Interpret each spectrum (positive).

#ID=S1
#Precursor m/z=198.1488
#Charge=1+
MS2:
85.065:5.1 C5H9O+
88.112:10.4 C5H14N+
152.143:4.6 C10H18N+
170.154:100.0 C10H20NO+
198.149:18.9 precursor
$$$$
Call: Ion formula C11H20NO2+; adduct and structure open. RT = 4.8 min

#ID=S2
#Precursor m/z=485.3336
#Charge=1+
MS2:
100.076:62.6 C5H10NO+
100.112:22.7 C6H14N+
114.091:34.2 C6H12NO+
115.075:46.9 C6H11O2+
182.154:24.2 C11H20NO+
192.102:29.6 C11H14NO2+
210.149:100.0 C12H20NO2+
237.158:62.7
242.139:24.8 C12H20NO4+
244.202:20.1 C12H26N3O2+
271.118:78.5 C13H19O6+
337.212:23.3 C18H29N2O4+
468.307:26.0 C24H42N3O6+
485.335:53.2 precursor
$$$$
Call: Ion C24H45N4O6+, likely [M+H]+ of C24H44N4O6; structure open. RT = 4.8 min

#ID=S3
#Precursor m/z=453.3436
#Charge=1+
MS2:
100.112:33.7 C6H14N+
111.044:2.8 C6H7O2+
128.071:3.9 C6H10NO2+
139.087:3.5 C7H11N2O+
182.154:10.1 C11H20NO+
209.165:33.7 C12H21N2O+
210.149:32.8 C12H20NO2+
226.192:11.5 C12H24N3O+
227.175:2.8 C12H23N2O2+
228.160:3.1 C12H22NO3+
326.280:6.2 C18H36N3O2+
336.228:10.4 C18H30N3O3+
435.333:33.2 C24H43N4O3+
453.344:100.0 precursor
$$$$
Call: Ion formula C24H45N4O4+; adduct and structure open. Class: Lactams. RT = 4.9 min

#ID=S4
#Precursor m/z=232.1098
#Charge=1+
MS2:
88.112:4.5 C5H14N+
105.047:7.8 C5H10Cl+
122.073:13.8 C5H13ClN+
186.105:5.7 C10H17ClN+
204.115:100.0 C10H19ClNO+
232.110:30.0 precursor
$$$$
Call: Ion formula C11H19ClNO2+; adduct and structure open. RT = 4.8 min

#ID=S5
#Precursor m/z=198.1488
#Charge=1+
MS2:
85.065:4.3 C5H9O+
88.112:10.0 C5H14N+
152.143:4.4 C10H18N+
170.154:100.0 C10H20NO+
198.149:19.3 precursor
$$$$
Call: Ion formula C11H20NO2+; adduct and structure open. RT = 4.9 min

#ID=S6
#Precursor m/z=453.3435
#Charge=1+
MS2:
83.086:2.5 C6H11+
100.112:31.5 C6H14N+
111.044:2.2 C6H7O2+
128.071:3.5 C6H10NO2+
139.087:3.1 C7H11N2O+
182.154:9.1 C11H20NO+
209.165:31.7 C12H21N2O+
210.149:29.1 C12H20NO2+
226.191:11.3 C12H24N3O+
228.160:2.4 C12H22NO3+
326.280:6.4 C18H36N3O2+
336.228:9.9 C18H30N3O3+
435.333:33.5 C24H43N4O3+
453.344:100.0 precursor
$$$$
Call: Ion formula C24H45N4O4+; adduct and structure open. Class: Lactams. RT = 4.8 min

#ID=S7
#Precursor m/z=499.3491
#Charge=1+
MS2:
83.086:24.2 C6H11+
100.112:22.1 C6H14N+
128.071:13.0 C6H10NO2+
128.107:72.9 C7H14NO+
182.154:22.3 C11H20NO+
209.165:13.1 C12H21N2O+
210.149:100.0 C12H20NO2+
227.176:11.9 C12H23N2O2+
228.160:20.2 C12H22NO3+
255.170:47.0 C13H23N2O3+
337.212:24.0 C18H29N2O4+
355.223:11.5 C18H31N2O5+
481.339:41.6 C25H45N4O5+
499.349:64.4 precursor
$$$$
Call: Ion C25H47N4O6+, likely [M+H]+ of C25H46N4O6; structure open. Class: Carboxylic acids and derivatives. RT = 4.9 min

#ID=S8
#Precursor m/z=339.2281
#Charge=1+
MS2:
81.070:10.2 C6H9+
95.086:4.2 C7H11+
114.091:14.2 C6H12NO+
149.133:5.0 C11H17+
166.159:6.7 C11H20N+
194.154:100.0 C12H20NO+
293.222:6.9 C17H29N2O2+
321.217:53.3 C18H29N2O3+
339.230:8.1 precursor
$$$$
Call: Ion C18H31N2O4+, likely [M+H]+ of C18H30N2O4; structure open. RT = 5.1 min

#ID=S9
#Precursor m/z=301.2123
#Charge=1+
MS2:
83.086:5.0 C6H11+
100.112:44.5 C6H14N+
110.096:5.6 C7H12N+
111.044:9.2 C6H7O2+
142.123:100.0 C8H16NO+
159.149:23.0 C8H19N2O+
210.149:22.3 C12H20NO2+
228.160:13.3 C12H22NO3+
269.186:59.0 C14H25N2O3+
301.213:22.0 precursor
$$$$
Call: Ion C15H29N2O4+, likely [M+H]+ of C15H28N2O4; structure open. Class: Fatty Acyls. RT = 5.0 min.
Ranked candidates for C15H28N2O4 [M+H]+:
  6% CC(=O)NCCCCCCNC(=O)CCCCCC(=O)O (in silico)
  6% COC(=O)CCCCC(=O)NCCCCCCNC(C)=O (in silico)
  88% none of these

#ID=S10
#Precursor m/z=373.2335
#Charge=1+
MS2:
100.076:16.1 C5H10NO+
100.112:21.7 C6H14N+
111.044:10.0 C6H7O2+
114.055:43.0 C5H8NO2+
114.091:10.2 C6H12NO+
182.154:17.8 C11H20NO+
196.133:100.0 C11H18NO2+
210.149:43.8 C12H20NO2+
213.160:15.9 C11H21N2O2+
214.144:8.6 C11H20NO3+
323.197:59.8 C17H27N2O4+
341.207:8.5 C17H29N2O5+
355.223:23.2 C18H31N2O5+
373.233:15.1 precursor
$$$$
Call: Ion C18H33N2O6+, likely [M+H]+ of C18H32N2O6; structure open. Class: Carboxylic acids and derivatives. RT = 5.1 min.
Ranked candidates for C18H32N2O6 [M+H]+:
  7% O=C(O)CCCCC(=O)NCCCCCCNC(=O)CCCCC(=O)O
  7% O=C(O)CCCCCC(=O)NCCCCCCNC(=O)CCCC(=O)O (in silico)
  86% none of these

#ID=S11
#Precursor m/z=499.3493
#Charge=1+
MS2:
100.112:16.7 C6H14N+
114.091:100.0 C6H12NO+
128.071:12.6 C6H10NO2+
182.154:19.2 C11H20NO+
210.149:88.8 C12H20NO2+
224.128:10.0 C12H18NO3+
228.159:10.8 C12H22NO3+
241.155:22.8 C12H21N2O3+
242.175:15.2 C13H24NO3+
259.202:9.6 C13H27N2O3+
337.212:15.1 C18H29N2O4+
369.238:19.0 C19H33N2O5+
467.323:10.1 C24H43N4O5+
499.349:49.8 precursor
$$$$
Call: Ion C25H47N4O6+, likely [M+H]+ of C25H46N4O6; structure open. Class: Fatty Acyls. RT = 5.1 min

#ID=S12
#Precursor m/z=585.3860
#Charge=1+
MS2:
100.112:21.1 C6H14N+
114.055:25.4 C5H8NO2+
128.071:12.2 C6H10NO2+
182.154:23.3 C11H20NO+
196.133:67.0 C11H18NO2+
209.165:12.7 C12H21N2O+
210.149:100.0 C12H20NO2+
228.160:20.6 C12H22NO3+
323.197:32.7 C17H27N2O4+
337.212:22.7 C18H29N2O4+
355.223:14.8 C18H31N2O5+
549.365:15.0 C29H49N4O6+
567.375:37.4 C29H51N4O7+
585.386:56.4 precursor
$$$$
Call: Ion C29H53N4O8+, likely [M+H]+ of C29H52N4O8; structure open. Class: Fatty Acyls. RT = 5.1 min

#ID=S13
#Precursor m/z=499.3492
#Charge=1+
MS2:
100.112:19.6 C6H14N+
114.091:13.2 C6H12NO+
128.071:12.8 C6H10NO2+
142.123:19.1 C8H16NO+
182.154:13.1 C11H20NO+
196.133:23.4 C11H18NO2+
210.149:81.1 C12H20NO2+
224.128:21.6 C12H18NO3+
227.175:14.2 C12H23N2O2+
269.186:11.5 C14H25N2O3+
337.212:17.8 C18H29N2O4+
354.239:19.0 C18H32N3O4+
467.323:100.0 C24H43N4O5+
499.352:14.1 precursor
$$$$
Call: Ion C25H47N4O6+, likely [M+H]+ of C25H46N4O6; structure open. RT = 4.8 min

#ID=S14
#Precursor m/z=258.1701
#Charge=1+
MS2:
81.070:10.8 C6H9+
98.096:100.0 C6H12N+
111.044:4.1 C6H7O2+
130.123:9.7 C7H16NO+
198.149:4.1 C11H20NO2+
208.133:11.7 C12H18NO2+
212.164:13.6 C12H22NO2+
222.149:4.8 C13H20NO2+
226.144:8.3 C12H20NO3+
240.159:14.9 C13H22NO3+
$$$$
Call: Ion C13H24NO4+, likely [M+H]+ of C13H23NO4; structure open. RT = 5.1 min.
Ranked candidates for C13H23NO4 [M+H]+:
  39% 6-[[(1S,2S)-2-methoxycyclohexyl]amino]-6-oxohexanoic acid, COC1CCCCC1NC(=O)CCCCC(=O)O
  7% COC1CC(NC(=O)CCCCC(=O)O)C1(C)C
  54% none of these

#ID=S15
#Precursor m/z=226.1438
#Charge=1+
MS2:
81.070:29.0 C6H9+
98.096:99.2 C6H12N+
99.080:12.8 C6H11O+
111.044:4.5 C6H7O2+
116.107:22.0 C6H14NO+
164.143:6.0 C11H18N+
198.149:100.0 C11H20NO2+
208.132:7.1
226.143:41.7 precursor
$$$$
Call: Ion formula C12H20NO3+; adduct and structure open. RT = 5.2 min

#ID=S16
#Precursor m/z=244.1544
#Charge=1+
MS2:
81.070:17.9 C6H9+
98.096:40.9 C6H12N+
99.080:12.0 C6H11O+
116.107:21.0 C6H14NO+
164.143:4.2 C11H18N+
198.149:94.6 C11H20NO2+
226.144:100.0 C12H20NO3+
244.154:8.0 precursor
$$$$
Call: Ion formula C12H22NO4+; adduct and structure open. RT = 5.1 min

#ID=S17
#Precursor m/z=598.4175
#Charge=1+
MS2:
100.112:18.2 C6H14N+
128.071:12.2 C6H10NO2+
182.154:20.8 C11H20NO+
209.165:19.4 C12H21N2O+
210.149:100.0 C12H20NO2+
227.175:11.1 C12H23N2O2+
228.160:17.2 C12H22NO3+
244.202:7.6 C12H26N3O2+
336.228:11.4 C18H30N3O3+
337.212:21.7 C18H29N2O4+
354.239:8.9 C18H32N3O4+
580.407:18.9 C30H54N5O6+
581.391:10.6 C30H53N4O7+
598.417:42.8 precursor
$$$$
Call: Ion C30H56N5O7+, likely [M+H]+ of C30H55N5O7; structure open. Class: Fatty Acyls. RT = 4.9 min

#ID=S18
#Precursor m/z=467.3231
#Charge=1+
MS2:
83.086:7.8 C6H11+
100.112:39.9 C6H14N+
196.133:12.3 C11H18NO2+
209.165:11.0 C12H21N2O+
210.149:19.2 C12H20NO2+
223.144:16.4 C12H19N2O2+
226.191:11.6 C12H24N3O+
240.171:9.1 C12H22N3O2+
322.249:11.4 C18H32N3O2+
340.260:9.4 C18H34N3O3+
350.208:8.0 C18H28N3O4+
431.302:27.5 C24H39N4O3+
449.312:90.1 C24H41N4O4+
467.323:100.0 precursor
$$$$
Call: Ion C24H43N4O5+, likely [M+H]+ of C24H42N4O5; structure open. RT = 5.1 min

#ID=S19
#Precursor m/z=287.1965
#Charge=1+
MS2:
88.112:8.5 C5H14N+
110.060:7.7 C6H8NO+
111.044:4.2 C6H7O2+
164.071:4.3
170.154:58.3 C10H20NO+
182.081:33.3
198.149:100.0 C11H20NO2+
200.091:21.8 C9H14NO4+
269.186:8.1 C14H25N2O3+
287.197:19.2 precursor
$$$$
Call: Ion C14H27N2O4+, likely [M+H]+ of C14H26N2O4; structure open. Class: Carboxylic acids and derivatives. RT = 5.1 min

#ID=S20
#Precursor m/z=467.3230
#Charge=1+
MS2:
98.097:20.7 C6H12N+
128.071:32.4 C6H10NO2+
161.133:74.8 C12H17+
178.159:19.3 C12H20N+
179.143:28.7 C12H19O+
288.196:20.3 C18H26NO2+
305.223:20.4 C18H29N2O2+
306.207:50.4 C18H28NO3+
322.249:55.8 C18H32N3O2+
323.233:41.8 C18H31N2O3+
433.270:19.4
449.313:49.0 C24H41N4O4+
450.296:54.6 C24H40N3O5+
467.324:100.0 precursor
$$$$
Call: Ion formula C24H43N4O5+; adduct and structure open. RT = 5.0 min

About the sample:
Source given for the study: environmental samples
Acquired on: Q Exactive
Study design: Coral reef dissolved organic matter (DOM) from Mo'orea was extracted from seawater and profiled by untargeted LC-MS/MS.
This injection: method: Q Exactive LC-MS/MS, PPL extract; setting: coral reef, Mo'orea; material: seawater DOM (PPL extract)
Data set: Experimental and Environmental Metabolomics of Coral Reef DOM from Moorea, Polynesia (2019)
